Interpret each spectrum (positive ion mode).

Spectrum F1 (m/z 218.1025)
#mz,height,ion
218.1016,9,C9H16NO5+ precursor
200.0918,5,C9H14NO4+ (loss of H2O)
186.0763,4,C8H12NO4+ (loss of CH4O)
182.0813,4,
168.0657,14,C8H10NO3+ (loss of CH6O2)
158.0814,11,C7H12NO3+ (loss of C2H4O2)
141.0548,5,C7H9O3+ (loss of C2H7NO2)
140.0707,16,C7H10NO2+ (loss of C2H6O3)
138.0551,100,C7H8NO2+ (loss of C2H8O3)
126.0553,32,C6H8NO2+ (loss of C3H8O3)
113.0601,4,
111.0444,6,C6H7O2+
99.0448,3,
98.0606,17,C5H8NO+
97.0288,6,C5H5O2+
96.0449,14,C5H6NO+
85.0290,4,C4H5O2+
84.0450,14,C4H6NO+
Assignment: Ion formula C9H16NO5+; adduct and structure open. Confidence 1.00. tR 54 s.

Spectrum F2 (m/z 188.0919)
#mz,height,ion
188.0919,26,C8H14NO4+ precursor
170.0812,26,C8H12NO3+ (loss of H2O)
156.0656,6,C7H10NO3+ (loss of CH4O)
152.0708,6,C8H10NO2+ (loss of 2 H2O)
146.0812,25,C6H12NO3+ (loss of C2H2O)
129.0548,16,C6H9O3+ (loss of C2H5NO)
128.0708,89,C6H10NO2+ (loss of C2H4O2)
126.0552,35,C6H8NO2+ (loss of C2H6O2)
114.0553,9,C5H8NO2+ (loss of C3H6O2)
111.0444,76,C6H7O2+ (loss of C2H7NO2)
110.0604,19,C6H8NO+ (loss of C2H6O3)
100.0761,4,
98.0605,7,C5H8NO+ (loss of C3H6O3)
86.0606,16,C4H8NO+
85.0290,71,C4H5O2+
84.0450,100,C4H6NO+
83.0498,43,C5H7O+
82.0658,8,C5H8N+
Assignment: Ion formula C8H14NO4+; adduct and structure open. Possibly formed in the source. Confidence 1.00. tR 54 s.

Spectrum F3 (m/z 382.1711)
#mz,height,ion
364.1053,9,
204.0869,47,C8H14NO5+
188.0920,16,C8H14NO4+
186.0761,38,C8H12NO4+
170.0813,55,C8H12NO3+
168.0656,29,C8H10NO3+
144.0656,35,C6H10NO3+
138.0551,100,C7H8NO2+
128.0708,22,C6H10NO2+
126.0552,73,C6H8NO2+
111.0444,25,C6H7O2+
110.0603,11,C6H8NO+
98.0604,16,C5H8NO+
97.0288,10,C5H5O2+
96.0448,10,C5H6NO+
86.0605,9,C4H8NO+
84.0451,29,C4H6NO+
83.0497,10,C5H7O+
Assignment: C15H28NO10+; most likely C15H27NO10 as [M+H]+. No structure assigned. Confidence 0.95. tR 55 s.

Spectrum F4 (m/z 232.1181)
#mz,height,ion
232.1157,53,
214.1071,53,
214.0713,19,
155.0704,26,C8H11O3+ (loss of C2H7NO2)
154.0862,19,C8H12NO2+ (loss of C2H6O3)
140.0705,36,C7H10NO2+ (loss of C3H8O3)
138.0549,21,C7H8NO2+ (loss of C3H10O3)
128.0710,24,C6H10NO2+
126.0551,85,C6H8NO2+
125.0597,19,C7H9O2+
111.0445,40,C6H7O2+
99.0082,28,C4H3O3+
98.0606,24,C5H8NO+
97.0288,28,C5H5O2+
95.0496,47,C6H7O+
85.0290,28,C4H5O2+
84.0450,100,C4H6NO+
83.0498,31,C5H7O+
Assignment: Ion formula C10H18NO5+; adduct and structure open. Confidence 1.00. tR 56 s.

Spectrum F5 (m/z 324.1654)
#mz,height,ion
306.1561,10,C13H24NO7+ (loss of H2O)
292.1391,89,C12H22NO7+ (loss of CH4O)
274.1286,29,C12H20NO6+ (loss of CH6O2)
256.1182,7,C12H18NO5+ (loss of CH8O3)
242.1017,5,
190.1074,7,C8H16NO4+
164.0708,5,C9H10NO2+
146.0813,24,C6H12NO3+
139.0390,5,C7H7O3+
130.0864,100,C6H12NO2+
128.0709,5,C6H10NO2+
127.0395,5,C6H7O3+
116.0709,16,C5H10NO2+
112.0761,8,C6H10NO+
98.0604,11,C5H8NO+
94.0657,5,C6H8N+
87.0447,13,C4H7O2+
85.0291,5,C4H5O2+
Assignment: Ion formula C13H26NO8+; adduct and structure open. Confidence 1.00. tR 57 s.

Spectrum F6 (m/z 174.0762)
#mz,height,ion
174.0764,12,C7H12NO4+ precursor
156.0656,45,C7H10NO3+ (loss of H2O)
142.0500,22,C6H8NO3+ (loss of CH4O)
132.0657,61,C5H10NO3+ (loss of C2H2O)
128.0708,7,C6H10NO2+ (loss of CH2O2)
126.0553,13,C6H8NO2+ (loss of CH4O2)
114.0553,100,C5H8NO2+ (loss of C2H4O2)
111.0444,10,C6H7O2+ (loss of CH5NO2)
110.0604,5,C6H8NO+ (loss of CH2O2 + H2O)
100.0398,28,C4H6NO2+ (loss of C3H6O2)
98.0605,18,C5H8NO+ (loss of C2H4O3)
97.0289,31,C5H5O2+ (loss of C2H7NO2)
96.0449,14,C5H6NO+ (loss of C2H6O3)
88.0763,6,C4H10NO+ (loss of C3H2O3)
86.0606,15,C4H8NO+ (loss of C3H4O3)
85.0290,7,C4H5O2+ (loss of C3H7NO2)
84.0450,15,C4H6NO+ (loss of C3H6O3)
83.0498,8,C5H7O+ (loss of C2H5NO3)
Assignment: Ion formula C7H12NO4+; adduct and structure open. Confidence 1.00. tR 57 s.

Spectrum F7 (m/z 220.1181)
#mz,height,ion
188.1277,8,
188.0919,52,C8H14NO4+ (loss of CH4O)
170.0813,75,C8H12NO3+ (loss of CH6O2)
152.0706,12,C8H10NO2+ (loss of CH8O3)
146.0813,24,C6H12NO3+ (loss of C3H6O2)
129.0548,31,C6H9O3+ (loss of C3H9NO2)
128.0708,100,C6H10NO2+ (loss of C3H8O3)
126.0553,29,C6H8NO2+ (loss of C3H10O3)
114.0552,5,C5H8NO2+
113.0600,7,C6H9O2+
111.0444,88,C6H7O2+
110.0604,27,C6H8NO+
98.0605,6,C5H8NO+
86.0606,14,C4H8NO+
85.0290,82,C4H5O2+
84.0450,23,C4H6NO+
83.0498,36,C5H7O+
82.0658,9,C5H8N+
Assignment: C9H18NO5+; most likely C9H17NO5 as [M+H]+. No structure assigned. Confidence 0.99. tR 59 s.

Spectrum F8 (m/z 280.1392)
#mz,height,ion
248.1129,100,C10H18NO6+ (loss of CH4O)
230.1023,39,C10H16NO5+ (loss of CH6O2)
212.0923,18,C10H14NO4+ (loss of CH8O3)
194.0816,9,C10H12NO3+ (loss of CH10O4)
170.0809,13,C8H12NO3+
168.0655,16,C8H10NO3+
167.0699,8,C9H11O3+
152.0706,14,C8H10NO2+
146.0810,16,C6H12NO3+
142.0498,12,C6H8NO3+
128.0710,8,C6H10NO2+
127.0394,8,C6H7O3+
126.0552,25,C6H8NO2+
111.0445,21,C6H7O2+
104.0711,11,C4H10NO2+
98.0608,8,C5H8NO+
85.0291,8,C4H5O2+
83.0499,9,C5H7O+
Assignment: C11H22NO7+; most likely C11H21NO7 as [M+H]+. No structure assigned. Confidence 0.96. tR 60 s.

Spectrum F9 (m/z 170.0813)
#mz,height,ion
170.0820,19,C8H12NO3+ precursor
152.1070,3,
152.0707,19,C8H10NO2+ (loss of H2O)
128.0708,100,C6H10NO2+ (loss of C2H2O)
126.0550,8,C6H8NO2+ (loss of C2H4O)
124.0760,9,C7H10NO+ (loss of CH2O2)
111.0445,67,C6H7O2+ (loss of C2H5NO)
110.0605,37,C6H8NO+ (loss of C2H4O2)
100.0762,6,C5H10NO+ (loss of C3H2O2)
98.0605,11,C5H8NO+ (loss of C3H4O2)
96.0451,4,
86.0607,17,C4H8NO+ (loss of C4H4O2)
84.0450,30,C4H6NO+ (loss of C4H6O2)
83.0498,47,C5H7O+ (loss of C3H5NO2)
82.0658,21,C5H8N+ (loss of C3H4O3)
Assignment: Ion formula C8H12NO3+; adduct and structure open. Possibly formed in the source. Confidence 1.00. tR 60 s.

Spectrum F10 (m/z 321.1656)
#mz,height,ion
303.1582,51,
303.0986,35,
289.1414,100,C12H21N2O6+ (loss of CH4O)
271.1299,52,C12H19N2O5+ (loss of CH6O2)
253.1195,53,C12H17N2O4+ (loss of CH8O3)
244.1192,34,C11H18NO5+ (loss of C2H7NO2)
235.1087,55,C12H15N2O3+ (loss of CH10O4)
212.0923,32,C10H14NO4+
194.0817,89,C10H12NO3+
193.0981,61,C10H13N2O2+
168.0661,27,C8H10NO3+
167.0705,27,C9H11O3+
152.0704,39,C8H10NO2+
139.0393,26,C7H7O3+
138.0555,27,C7H8NO2+
134.0602,81,C8H8NO+
128.0711,26,C6H10NO2+
110.0606,40,C6H8NO+
Assignment: Best ion formula, uncertain: C13H25N2O7+. Confidence 0.76. tR 60 s.

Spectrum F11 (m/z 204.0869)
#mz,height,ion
204.0852,21,C8H14NO5+ precursor
186.1124,23,
186.0761,21,C8H12NO4+ (loss of H2O)
168.1021,49,
168.0657,27,C8H10NO3+ (loss of 2 H2O)
144.0657,66,C6H10NO3+ (loss of C2H4O2)
140.1076,18,
138.0550,93,C7H8NO2+ (loss of CH6O3)
130.0499,45,C5H8NO3+ (loss of C3H6O2)
128.0708,19,C6H10NO2+ (loss of C2H4O3)
126.0551,100,C6H8NO2+ (loss of C2H6O3)
111.0444,46,C6H7O2+ (loss of C2H7NO3)
98.0605,31,C5H8NO+
97.0652,38,C6H9O+
96.0450,20,C5H6NO+
85.0289,30,C4H5O2+
84.0450,62,C4H6NO+
83.0497,39,C5H7O+
Assignment: Ion formula C8H14NO5+; adduct and structure open. Confidence 1.00. tR 60 s.

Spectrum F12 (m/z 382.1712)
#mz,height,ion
364.1090,4,
204.0869,56,C8H14NO5+
186.0763,45,C8H12NO4+
170.0811,5,C8H12NO3+
168.0656,27,C8H10NO3+
146.0815,4,
144.0657,42,C6H10NO3+
138.0551,100,C7H8NO2+
127.0392,4,C6H7O3+
126.0553,52,C6H8NO2+
111.0444,6,C6H7O2+
110.0606,4,
109.0286,4,C6H5O2+
98.0605,10,C5H8NO+
97.0291,6,C5H5O2+
96.0450,11,C5H6NO+
84.0450,14,C4H6NO+
83.0498,5,C5H7O+
Assignment: C15H28NO10+; most likely C15H27NO10 as [M+H]+. No structure assigned. Class: Organooxygen compounds. Confidence 0.99. tR 61 s.

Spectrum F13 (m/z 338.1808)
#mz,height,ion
321.1091,24,
320.1222,18,
306.1542,70,
288.1447,26,C13H22NO6+ (loss of CH6O2)
288.1086,20,
181.0496,33,C9H9O4+
174.1123,21,C8H16NO3+
160.0969,100,C7H14NO3+
146.0816,18,C6H12NO3+
144.1020,34,C7H14NO2+
142.0863,21,C7H12NO2+
130.0861,27,C6H12NO2+
127.0390,17,C6H7O3+
126.0553,25,C6H8NO2+
121.0286,40,C7H5O2+
112.0762,22,C6H10NO+
98.0605,31,C5H8NO+
84.0450,17,C4H6NO+
Assignment: C14H28NO8+; most likely C14H27NO8 as [M+H]+. No structure assigned. Confidence 0.96. tR 61 s.

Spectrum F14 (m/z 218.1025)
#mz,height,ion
218.1005,15,C9H16NO5+ precursor
200.0926,18,C9H14NO4+ (loss of H2O)
186.0764,13,C8H12NO4+ (loss of CH4O)
182.0815,26,C9H12NO3+ (loss of 2 H2O)
168.0656,24,C8H10NO3+ (loss of CH6O2)
158.0814,26,C7H12NO3+ (loss of C2H4O2)
144.0655,17,C6H10NO3+ (loss of C3H6O2)
141.0551,12,C7H9O3+ (loss of C2H7NO2)
140.0706,45,C7H10NO2+ (loss of C2H6O3)
138.0551,100,C7H8NO2+ (loss of C2H8O3)
128.0709,13,C6H10NO2+ (loss of C3H6O3)
126.0553,95,C6H8NO2+ (loss of C3H8O3)
111.0445,27,C6H7O2+
98.0606,41,C5H8NO+
96.0448,19,C5H6NO+
85.0290,19,C4H5O2+
84.0450,56,C4H6NO+
83.0498,16,C5H7O+
Assignment: Ion formula C9H16NO5+; adduct and structure open. Confidence 1.00. tR 61 s.

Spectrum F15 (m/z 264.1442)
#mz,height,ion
246.1120,15,
232.1179,100,C10H18NO5+ (loss of CH4O)
214.1074,34,C10H16NO4+ (loss of CH6O2)
197.0812,14,C10H13O4+ (loss of CH9NO2)
196.0972,27,C10H14NO3+ (loss of CH8O3)
146.0812,16,C6H12NO3+
130.0864,27,C6H12NO2+
129.0549,41,C6H9O3+
128.0709,36,C6H10NO2+
126.0553,34,C6H8NO2+
111.0445,79,C6H7O2+
110.0605,20,C6H8NO+
104.0711,73,C4H10NO2+
97.0289,30,C5H5O2+
86.0606,21,C4H8NO+
85.0291,42,C4H5O2+
84.0451,18,C4H6NO+
83.0498,44,C5H7O+
Assignment: Ion formula C11H22NO6+; adduct and structure open. Confidence 0.91. tR 62 s.

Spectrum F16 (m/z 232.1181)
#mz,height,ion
232.1164,48,C10H18NO5+ precursor
214.1072,43,C10H16NO4+ (loss of H2O)
152.0709,23,C8H10NO2+ (loss of C2H8O3)
140.0706,78,C7H10NO2+ (loss of C3H8O3)
138.0550,35,C7H8NO2+ (loss of C3H10O3)
129.0549,37,C6H9O3+
128.0711,38,C6H10NO2+
126.0553,78,C6H8NO2+
111.0444,100,C6H7O2+
110.0604,22,C6H8NO+
104.0710,43,C4H10NO2+
98.0606,61,C5H8NO+
97.0288,26,C5H5O2+
95.0497,20,C6H7O+
86.0607,26,C4H8NO+
85.0291,52,C4H5O2+
84.0451,69,C4H6NO+
83.0498,60,C5H7O+
Assignment: Ion formula C10H18NO5+; adduct and structure open. Confidence 1.00. tR 62 s.

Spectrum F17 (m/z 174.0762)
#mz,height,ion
174.0763,12,C7H12NO4+ precursor
156.0654,25,C7H10NO3+ (loss of H2O)
142.0500,37,C6H8NO3+ (loss of CH4O)
132.0657,100,C5H10NO3+ (loss of C2H2O)
128.0707,11,C6H10NO2+ (loss of CH2O2)
126.0553,6,C6H8NO2+ (loss of CH4O2)
118.0501,7,C4H8NO3+ (loss of C3H4O)
114.0553,61,C5H8NO2+ (loss of C2H4O2)
111.0444,10,C6H7O2+ (loss of CH5NO2)
110.0604,8,C6H8NO+ (loss of CH2O2 + H2O)
100.0398,51,C4H6NO2+ (loss of C3H6O2)
98.0605,8,C5H8NO+ (loss of C2H4O3)
97.0289,15,C5H5O2+ (loss of C2H7NO2)
96.0449,12,C5H6NO+ (loss of C2H6O3)
88.0763,6,C4H10NO+ (loss of C3H2O3)
86.0606,12,C4H8NO+ (loss of C3H4O3)
84.0450,7,C4H6NO+ (loss of C3H6O3)
83.0498,8,C5H7O+ (loss of C2H5NO3)
Assignment: Ion formula C7H12NO4+; adduct and structure open. Confidence 1.00. tR 63 s.

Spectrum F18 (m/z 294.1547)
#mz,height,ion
262.1287,100,C11H20NO6+ (loss of CH4O)
244.1180,38,C11H18NO5+ (loss of CH6O2)
226.1077,15,C11H16NO4+ (loss of CH8O3)
212.0916,17,C10H14NO4+ (loss of C2H10O3)
194.0813,12,C10H12NO3+
160.0971,16,C7H14NO3+
152.0705,12,C8H10NO2+
144.0656,10,C6H10NO3+
138.0549,18,C7H8NO2+
134.0602,10,C8H8NO+
129.0551,9,C6H9O3+
128.0709,16,C6H10NO2+
126.0553,16,C6H8NO2+
111.0444,17,C6H7O2+
98.0604,9,C5H8NO+
86.0605,10,C4H8NO+
84.0451,10,C4H6NO+
83.0498,13,C5H7O+
Assignment: C12H24NO7+; most likely C12H23NO7 as [M+H]+. No structure assigned. Confidence 0.98. tR 64 s.

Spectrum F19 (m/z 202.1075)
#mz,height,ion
202.1075,74,C9H16NO4+ precursor
184.0969,30,C9H14NO3+ (loss of H2O)
166.0861,31,C9H12NO2+ (loss of 2 H2O)
142.0863,80,C7H12NO2+ (loss of C2H4O2)
128.0707,69,C6H10NO2+ (loss of C3H6O2)
126.0553,31,C6H8NO2+ (loss of C3H8O2)
125.0599,83,C7H9O2+ (loss of C2H7NO2)
124.0759,55,C7H10NO+ (loss of C2H6O3)
111.0444,62,C6H7O2+ (loss of C3H9NO2)
110.0605,38,C6H8NO+ (loss of C3H8O3)
100.0761,34,C5H10NO+
99.0446,100,C5H7O2+
98.0604,35,C5H8NO+
97.0653,50,C6H9O+
96.0813,37,C6H10N+
86.0606,36,C4H8NO+
84.0450,77,C4H6NO+
83.0497,69,C5H7O+
Assignment: Ion formula C9H16NO4+; adduct and structure open. Possibly formed in the source. Confidence 1.00. tR 65 s.

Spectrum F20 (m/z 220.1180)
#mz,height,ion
188.1280,12,
188.0918,30,C8H14NO4+ (loss of CH4O)
170.0813,100,C8H12NO3+ (loss of CH6O2)
152.0707,15,C8H10NO2+ (loss of CH8O3)
146.0813,13,C6H12NO3+ (loss of C3H6O2)
128.0708,98,C6H10NO2+ (loss of C3H8O3)
126.0552,44,C6H8NO2+ (loss of C3H10O3)
112.0760,7,C6H10NO+
111.0444,56,C6H7O2+
110.0604,25,C6H8NO+
100.0762,6,C5H10NO+
99.0445,4,C5H7O2+
98.0605,7,C5H8NO+
86.0606,10,C4H8NO+
85.0290,7,C4H5O2+
84.0450,38,C4H6NO+
83.0498,28,C5H7O+
82.0658,11,C5H8N+
Assignment: C9H18NO5+; most likely C9H17NO5 as [M+H]+. No structure assigned. Confidence 0.99. tR 65 s.

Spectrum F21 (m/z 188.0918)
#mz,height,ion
188.0921,11,C8H14NO4+ precursor
170.0812,30,C8H12NO3+ (loss of H2O)
156.0656,13,C7H10NO3+ (loss of CH4O)
152.0706,7,C8H10NO2+ (loss of 2 H2O)
146.0812,27,C6H12NO3+ (loss of C2H2O)
128.0708,100,C6H10NO2+ (loss of C2H4O2)
126.0552,34,C6H8NO2+ (loss of C2H6O2)
114.0553,15,C5H8NO2+ (loss of C3H6O2)
111.0444,46,C6H7O2+ (loss of C2H7NO2)
110.0604,14,C6H8NO+ (loss of C2H6O3)
100.0762,4,
98.0605,7,C5H8NO+ (loss of C3H6O3)
96.0449,5,C5H6NO+ (loss of C3H8O3)
86.0606,13,C4H8NO+
85.0290,5,C4H5O2+
84.0450,53,C4H6NO+
83.0498,29,C5H7O+
82.0658,8,C5H8N+
Assignment: Ion formula C8H14NO4+; adduct and structure open. Possibly formed in the source. Confidence 1.00. tR 66 s.

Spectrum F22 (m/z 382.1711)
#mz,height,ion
365.1349,4,
364.1006,5,
204.0868,44,C8H14NO5+
186.0762,30,C8H12NO4+
170.0813,3,
168.0657,28,C8H10NO3+
144.0657,24,C6H10NO3+
138.0551,100,C7H8NO2+
127.0392,3,
126.0552,31,C6H8NO2+
111.0445,6,C6H7O2+
98.0605,8,C5H8NO+
97.0289,5,C5H5O2+
96.0448,6,C5H6NO+
84.0450,8,C4H6NO+
83.0497,5,C5H7O+
Assignment: C15H28NO10+; most likely C15H27NO10 as [M+H]+. No structure assigned. Confidence 0.99. tR 66 s.

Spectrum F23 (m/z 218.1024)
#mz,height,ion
218.1008,12,C9H16NO5+ precursor
200.0921,22,C9H14NO4+ (loss of H2O)
186.0763,11,C8H12NO4+ (loss of CH4O)
182.0811,27,C9H12NO3+ (loss of 2 H2O)
168.0658,28,C8H10NO3+ (loss of CH6O2)
158.0813,37,C7H12NO3+ (loss of C2H4O2)
141.0547,14,C7H9O3+ (loss of C2H7NO2)
140.0708,35,C7H10NO2+ (loss of C2H6O3)
138.0551,100,C7H8NO2+ (loss of C2H8O3)
128.0707,14,C6H10NO2+ (loss of C3H6O3)
126.0552,90,C6H8NO2+ (loss of C3H8O3)
111.0445,25,C6H7O2+
99.0446,16,C5H7O2+
98.0606,36,C5H8NO+
96.0449,19,C5H6NO+
85.0291,17,C4H5O2+
84.0450,58,C4H6NO+
83.0499,14,C5H7O+
Assignment: Ion formula C9H16NO5+; adduct and structure open. Confidence 1.00. tR 67 s.

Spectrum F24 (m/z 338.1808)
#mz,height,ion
321.1092,25,
320.1211,21,
306.1552,96,C13H24NO7+ (loss of CH4O)
288.1445,26,C13H22NO6+ (loss of CH6O2)
288.1085,14,
181.0495,19,C9H9O4+
174.1127,31,C8H16NO3+
160.0969,100,C7H14NO3+
144.1021,48,C7H14NO2+
142.0865,16,C7H12NO2+
130.0866,20,C6H12NO2+
121.0288,23,C7H5O2+
118.0868,27,C5H12NO2+
112.0761,17,C6H10NO+
98.0606,36,C5H8NO+
88.0763,24,C4H10NO+
87.0444,15,C4H7O2+
84.0452,15,C4H6NO+
Assignment: Ion formula C14H28NO8+; adduct and structure open. Class: Organooxygen compounds. Confidence 1.00. tR 67 s.

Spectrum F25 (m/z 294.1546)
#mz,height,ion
262.1286,100,C11H20NO6+ (loss of CH4O)
244.1181,40,C11H18NO5+ (loss of CH6O2)
226.1073,12,C11H16NO4+ (loss of CH8O3)
212.0921,14,C10H14NO4+ (loss of C2H10O3)
196.0602,23,C9H10NO4+ (loss of C3H14O3)
184.0973,13,C9H14NO3+
168.0658,15,
144.0653,20,C6H10NO3+
139.0389,12,C7H7O3+
138.0550,42,C7H8NO2+
134.0813,15,C5H12NO3+
134.0602,20,C8H8NO+
128.0711,14,C6H10NO2+
126.0550,15,C6H8NO2+
124.0765,12,C7H10NO+
111.0444,25,C6H7O2+
85.0291,13,C4H5O2+
83.0497,22,C5H7O+
Assignment: C12H24NO7+; most likely C12H23NO7 as [M+H]+. No structure assigned. Class: Organooxygen compounds. Confidence 0.98. tR 70 s.

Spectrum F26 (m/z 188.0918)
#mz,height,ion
188.0920,10,C8H14NO4+ precursor
170.0813,24,C8H12NO3+ (loss of H2O)
156.0656,12,C7H10NO3+ (loss of CH4O)
152.0707,6,C8H10NO2+ (loss of 2 H2O)
146.0812,29,C6H12NO3+ (loss of C2H2O)
128.0708,100,C6H10NO2+ (loss of C2H4O2)
126.0552,19,C6H8NO2+ (loss of C2H6O2)
114.0553,15,C5H8NO2+ (loss of C3H6O2)
111.0444,36,C6H7O2+ (loss of C2H7NO2)
110.0604,12,C6H8NO+ (loss of C2H6O3)
100.0762,3,
98.0605,5,C5H8NO+ (loss of C3H6O3)
96.0449,6,C5H6NO+ (loss of C3H8O3)
86.0606,12,C4H8NO+
85.0290,5,C4H5O2+
84.0450,27,C4H6NO+
83.0498,15,C5H7O+
82.0658,7,C5H8N+
Assignment: Ion formula C8H14NO4+; adduct and structure open. Class: Organooxygen compounds. Possibly formed in the source. Confidence 1.00. tR 71 s.

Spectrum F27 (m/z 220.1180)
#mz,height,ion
188.1280,10,
188.0919,24,C8H14NO4+ (loss of CH4O)
170.0813,100,C8H12NO3+ (loss of CH6O2)
152.0706,9,C8H10NO2+ (loss of CH8O3)
146.0813,10,C6H12NO3+ (loss of C3H6O2)
128.0708,98,C6H10NO2+ (loss of C3H8O3)
126.0916,8,C7H12NO+ (loss of C2H6O4)
126.0552,24,C6H8NO2+ (loss of C3H10O3)
112.0761,15,C6H10NO+
111.0445,45,C6H7O2+
110.0604,19,C6H8NO+
100.0762,9,C5H10NO+
98.0605,6,C5H8NO+
88.0763,7,C4H10NO+
86.0607,7,C4H8NO+
84.0450,19,C4H6NO+
83.0498,15,C5H7O+
82.0658,10,C5H8N+
Assignment: Ion formula C9H18NO5+; adduct and structure open. Confidence 1.00. tR 72 s.

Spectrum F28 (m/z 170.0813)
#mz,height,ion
170.0813,11,C8H12NO3+ precursor
152.0708,12,C8H10NO2+ (loss of H2O)
138.0549,4,
128.0708,100,C6H10NO2+ (loss of C2H2O)
126.0552,5,C6H8NO2+ (loss of C2H4O)
124.0761,6,C7H10NO+ (loss of CH2O2)
111.0444,68,C6H7O2+ (loss of C2H5NO)
110.0605,28,C6H8NO+ (loss of C2H4O2)
100.0763,6,C5H10NO+ (loss of C3H2O2)
98.0605,8,C5H8NO+ (loss of C3H4O2)
96.0448,5,C5H6NO+ (loss of C3H6O2)
86.0606,9,C4H8NO+ (loss of C4H4O2)
84.0450,17,C4H6NO+ (loss of C4H6O2)
83.0498,34,C5H7O+ (loss of C3H5NO2)
82.0658,19,C5H8N+ (loss of C3H4O3)
Assignment: Ion formula C8H12NO3+; adduct and structure open. Possibly formed in the source. Confidence 1.00. tR 72 s.

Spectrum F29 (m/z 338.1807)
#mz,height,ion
321.1078,32,
320.1718,27,C14H26NO7+ (loss of H2O)
320.1191,31,
320.0769,15,
306.1548,81,C13H24NO7+ (loss of CH4O)
288.1450,18,C13H22NO6+ (loss of CH6O2)
160.0971,100,C7H14NO3+
146.0816,16,C6H12NO3+
144.1021,40,C7H14NO2+
142.0863,14,C7H12NO2+
130.0864,40,C6H12NO2+
126.0553,16,C6H8NO2+
118.0864,27,C5H12NO2+
112.0763,24,C6H10NO+
98.0605,34,C5H8NO+
88.0763,19,C4H10NO+
85.0291,18,C4H5O2+
83.0498,15,C5H7O+
Assignment: Ion formula C14H28NO8+; adduct and structure open. Confidence 1.00. tR 73 s.

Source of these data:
Source given for the study: environmental samples
Mass spectrometer: Q Exactive
Preparation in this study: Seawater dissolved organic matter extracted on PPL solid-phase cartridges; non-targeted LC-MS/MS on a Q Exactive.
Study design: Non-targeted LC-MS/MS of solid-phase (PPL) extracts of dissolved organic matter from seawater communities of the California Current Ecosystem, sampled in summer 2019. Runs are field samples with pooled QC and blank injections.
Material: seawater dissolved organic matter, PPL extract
Extract: PPL solid-phase extraction
Setting: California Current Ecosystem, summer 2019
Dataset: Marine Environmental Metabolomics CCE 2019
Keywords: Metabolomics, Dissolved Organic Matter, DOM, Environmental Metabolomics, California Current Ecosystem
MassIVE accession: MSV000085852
